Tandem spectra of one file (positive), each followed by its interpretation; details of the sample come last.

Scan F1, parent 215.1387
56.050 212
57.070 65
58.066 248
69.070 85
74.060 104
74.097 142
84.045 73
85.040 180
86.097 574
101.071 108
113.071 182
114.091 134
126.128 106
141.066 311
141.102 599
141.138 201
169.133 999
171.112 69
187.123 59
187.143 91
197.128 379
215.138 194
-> Ion C10H19N2O3+, likely [M+H]+ of C10H18N2O3; structure open. Eluted at 0.6 min.
Fragment ions: 215.138 precursor; 197.128 C10H17N2O2+; 187.143 C9H19N2O2+; 171.112 C8H15N2O2+; 169.133 C9H17N2O+; 141.138 C8H17N2+; 141.102 C7H13N2O+; 141.066 C6H9N2O2+; 126.128 C8H16N+; 114.091 C6H12NO+; 113.071 C5H9N2O+; 101.071 C4H9N2O+; 86.097 C5H12N+; 85.040 C3H5N2O+; 84.045 C4H6NO+; 74.097 C4H12N+; 74.060 C3H8NO+; 69.070 C5H9+; 58.066 C3H8N+; 57.070 C4H9+; 56.050 C3H6N+
Possible structures for C10H18N2O3 [M+H]+ (probability): CC(C)CC1NC(=O)C(C(C)O)NC1=O (20%); 3-butan-2-yl-6-(1-hydroxyethyl)piperazine-2,5-dione, CCC(C)C1NC(=O)C(C(C)O)NC1=O (in silico) (8%); something else (72%)

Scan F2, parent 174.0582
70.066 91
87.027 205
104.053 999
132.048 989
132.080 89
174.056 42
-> Ion formula C7H12NO2S+; adduct and structure open. Eluted at 0.6 min.
Fragment ions: 132.048 C5H10NOS+; 104.053 C4H10NS+; 87.027 C4H7S+; 70.066 C4H8N+

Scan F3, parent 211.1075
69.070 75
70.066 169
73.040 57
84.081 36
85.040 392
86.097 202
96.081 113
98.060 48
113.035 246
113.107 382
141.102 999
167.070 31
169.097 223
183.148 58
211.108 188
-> Ion formula C10H15N2O3+; adduct and structure open. Likely class: Carboxylic acids and derivatives. Eluted at 0.6 min.
Fragment ions: 211.108 precursor; 169.097 C8H13N2O2+; 141.102 C7H13N2O+; 113.107 C6H13N2+; 113.035 C4H5N2O2+; 98.060 C5H8NO+; 96.081 C6H10N+; 86.097 C5H12N+; 85.040 C3H5N2O+; 73.040 C2H5N2O+; 70.066 C4H8N+; 69.070 C5H9+
Possible structures for C10H14N2O3 [M+H]+ (probability): 1-acetyl-3-(2-methylpropylidene)piperazine-2,5-dione, CC(=O)N1CC(=O)NC(=CC(C)C)C1=O (16%); something else (84%)

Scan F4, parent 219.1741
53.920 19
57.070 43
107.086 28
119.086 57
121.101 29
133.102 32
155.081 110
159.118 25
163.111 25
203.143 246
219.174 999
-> Ion formula C15H23O+; adduct and structure open. Eluted at 0.6 min.
Fragment ions: 219.174 precursor; 203.143 C14H19O+; 163.111 C11H15O+; 159.118 C12H15+; 133.102 C10H13+; 121.101 C9H13+; 119.086 C9H11+; 107.086 C8H11+; 57.070 C4H9+
Possible structures for C15H24O2 [M+H-H2O]+ (probability): 3,5-Di-tert-butyl-4-hydroxybenzyl alcohol, CC(C)(C)c1cc(CO)cc(C(C)(C)C)c1O (30%); something else (70%)

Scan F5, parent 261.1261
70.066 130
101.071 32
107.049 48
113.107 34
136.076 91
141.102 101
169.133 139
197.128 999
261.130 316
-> Ion C11H21N2O3S+, likely [M+H]+ of C11H20N2O3S; structure open. Likely class: Carboxylic acids and derivatives. Eluted at 0.6 min.
Fragment ions: 261.130 precursor; 197.128 C10H17N2O2+; 169.133 C9H17N2O+; 141.102 C7H13N2O+; 136.076 C8H10NO+; 107.049 C7H7O+; 70.066 C4H8N+

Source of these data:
Organism or sample type: Streptomyces sp.
MS platform: Q Exactive HF
Study design: Non-targeted metabolomics of extracts from Streptomyces isolates, intended for natural product discovery in a teaching class. Extracts of several isolates are compared with a media blank and a QC mix.
Project: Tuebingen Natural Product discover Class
